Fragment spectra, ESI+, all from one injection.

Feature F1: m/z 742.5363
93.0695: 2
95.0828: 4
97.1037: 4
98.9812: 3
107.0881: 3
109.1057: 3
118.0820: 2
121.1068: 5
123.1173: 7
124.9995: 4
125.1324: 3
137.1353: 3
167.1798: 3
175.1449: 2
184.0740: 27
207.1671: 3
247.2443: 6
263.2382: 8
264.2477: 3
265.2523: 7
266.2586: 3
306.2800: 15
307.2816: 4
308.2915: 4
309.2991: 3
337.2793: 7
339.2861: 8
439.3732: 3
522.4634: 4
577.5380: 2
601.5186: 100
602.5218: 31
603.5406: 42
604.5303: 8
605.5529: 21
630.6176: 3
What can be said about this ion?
Ion formula C41H77NO8P+; adduct and structure open. Elutes at 549 s.

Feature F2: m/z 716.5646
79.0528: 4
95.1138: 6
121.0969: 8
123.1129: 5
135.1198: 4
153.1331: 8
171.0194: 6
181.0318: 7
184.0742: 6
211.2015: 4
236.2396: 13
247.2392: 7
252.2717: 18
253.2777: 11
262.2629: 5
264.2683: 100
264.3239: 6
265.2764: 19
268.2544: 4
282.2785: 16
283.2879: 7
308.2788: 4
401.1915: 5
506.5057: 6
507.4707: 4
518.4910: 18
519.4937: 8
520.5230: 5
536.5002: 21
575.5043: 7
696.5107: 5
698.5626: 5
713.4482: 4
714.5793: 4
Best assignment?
Peaks explained: 575.5043 C37H67O4+, 518.4910 C34H64NO2+, 282.2785 C18H36NO+, 264.2683 C18H34N+. C40H78NO9+; most likely C40H77NO9 as [M+H]+. No structure assigned. Class: Sphingolipids. Elutes at 582 s.

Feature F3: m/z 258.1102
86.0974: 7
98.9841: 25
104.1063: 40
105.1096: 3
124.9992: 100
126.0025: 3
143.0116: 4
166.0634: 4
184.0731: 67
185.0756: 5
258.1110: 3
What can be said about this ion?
C8H20NO6P, seen as [M+H]+. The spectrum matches Glycero-3-phosphocholine, OCC(O)COP(=O)([O-])OCC[N+](C)(C)C (MSI level 2). Elutes at 18 s.

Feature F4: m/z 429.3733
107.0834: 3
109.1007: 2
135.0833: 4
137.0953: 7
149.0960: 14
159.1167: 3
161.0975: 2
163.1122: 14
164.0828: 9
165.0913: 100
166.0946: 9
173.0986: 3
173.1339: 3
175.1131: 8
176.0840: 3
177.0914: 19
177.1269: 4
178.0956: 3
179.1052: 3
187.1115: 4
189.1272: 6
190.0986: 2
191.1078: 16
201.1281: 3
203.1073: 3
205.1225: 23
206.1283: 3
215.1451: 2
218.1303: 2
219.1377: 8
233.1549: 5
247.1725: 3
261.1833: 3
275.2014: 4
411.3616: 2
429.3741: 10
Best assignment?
Assigned ions: 205.1225 C13H17O2+, 177.0914 C11H13O2+, 165.0913 C10H13O2+, 163.1122 C11H15O+. Ion formula C29H49O2+; adduct and structure open. Class: Prenol lipids. Elutes at 631 s.

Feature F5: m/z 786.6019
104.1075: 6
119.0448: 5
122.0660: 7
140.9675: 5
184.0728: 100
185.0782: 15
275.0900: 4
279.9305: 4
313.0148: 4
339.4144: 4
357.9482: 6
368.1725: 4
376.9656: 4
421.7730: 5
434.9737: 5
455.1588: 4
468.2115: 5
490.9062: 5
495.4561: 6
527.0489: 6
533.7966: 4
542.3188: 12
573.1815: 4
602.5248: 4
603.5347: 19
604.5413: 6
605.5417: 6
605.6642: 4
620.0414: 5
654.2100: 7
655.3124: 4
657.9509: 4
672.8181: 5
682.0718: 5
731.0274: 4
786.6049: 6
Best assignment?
[M+H]+ of PC 36:2, C44H84NO8P (rule-based lipid annotation). Elutes at 390 s.

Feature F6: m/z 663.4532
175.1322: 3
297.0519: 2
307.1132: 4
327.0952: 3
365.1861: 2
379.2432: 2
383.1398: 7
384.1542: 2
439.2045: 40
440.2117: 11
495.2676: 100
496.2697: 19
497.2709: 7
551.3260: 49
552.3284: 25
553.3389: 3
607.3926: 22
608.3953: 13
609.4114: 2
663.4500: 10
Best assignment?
Assigned ions: 551.3260 C34H48O4P+, 495.2676 C30H40O4P+, 439.2045 C26H32O4P+. [M+H]+, C42H63O4P, CC(C)(C)c1ccc(OP(=O)(Oc2ccc(C(C)(C)C)cc2C(C)(C)C)Oc2ccc(C(C)(C)C)cc2C(C)(C)C)c(C(C)(C)C)c1, Tris(2,4-di-tert-butylphenyl)phosphate [level 2]. Elutes at 672 s.

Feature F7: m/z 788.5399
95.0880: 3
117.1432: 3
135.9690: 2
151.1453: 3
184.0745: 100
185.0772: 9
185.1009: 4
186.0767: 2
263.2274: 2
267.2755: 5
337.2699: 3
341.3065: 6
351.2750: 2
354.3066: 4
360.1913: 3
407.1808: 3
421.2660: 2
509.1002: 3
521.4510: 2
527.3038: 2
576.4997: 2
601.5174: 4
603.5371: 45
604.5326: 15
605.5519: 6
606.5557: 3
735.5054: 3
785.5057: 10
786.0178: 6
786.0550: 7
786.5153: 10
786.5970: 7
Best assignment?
Fragment formulas: 605.5519 C39H73O4+, 604.5326 C38H70NO4+, 603.5371 C39H71O4+, 341.3065 C21H41O3+. PS 36:2, C42H78NO10P, [M+H]+; phosphatidylserine by its class-specific fragments. Elutes at 590 s.

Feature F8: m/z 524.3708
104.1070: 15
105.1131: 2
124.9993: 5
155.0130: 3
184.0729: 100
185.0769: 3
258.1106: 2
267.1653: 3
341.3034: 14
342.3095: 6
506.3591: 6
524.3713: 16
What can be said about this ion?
Assigned ions: 506.3591 C26H53NO6P+, 341.3034 C21H41O3+, 184.0729 C5H15NO4P+, 124.9993 C2H6O4P+, 104.1070 C5H14NO+. LPC 18:0, C26H54NO7P, [M+H]+; lysophosphatidylcholine by its class-specific fragments. Elutes at 428 s.

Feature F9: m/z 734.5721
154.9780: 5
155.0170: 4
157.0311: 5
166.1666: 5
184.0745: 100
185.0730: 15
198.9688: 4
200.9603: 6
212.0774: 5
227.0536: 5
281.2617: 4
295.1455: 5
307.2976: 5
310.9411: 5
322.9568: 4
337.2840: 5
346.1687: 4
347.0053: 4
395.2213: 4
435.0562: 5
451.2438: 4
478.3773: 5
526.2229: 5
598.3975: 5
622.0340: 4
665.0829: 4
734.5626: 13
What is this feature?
Main product ions: 451.2438 C21H40O8P+, 295.1455 C16H24O3P+. phosphatidylcholine; PC 32:0; C40H80NO8P; [M+H]+. Elutes at 500 s.

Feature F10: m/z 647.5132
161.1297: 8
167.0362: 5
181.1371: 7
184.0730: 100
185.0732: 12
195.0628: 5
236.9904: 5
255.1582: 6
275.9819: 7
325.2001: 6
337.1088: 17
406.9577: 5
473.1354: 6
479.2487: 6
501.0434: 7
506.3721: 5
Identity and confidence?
Fragments are those of a sphingomyelin. Mass fits SM 30:1;O2, C35H71N2O6P, as [M+H]+. Elutes at 509 s.

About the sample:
Organism: Homo sapiens
Mass spectrometer: maXis
Method: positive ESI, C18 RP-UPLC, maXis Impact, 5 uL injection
Clinical group: healthy
Material: breast milk
Extract: methanol-water (4:1)
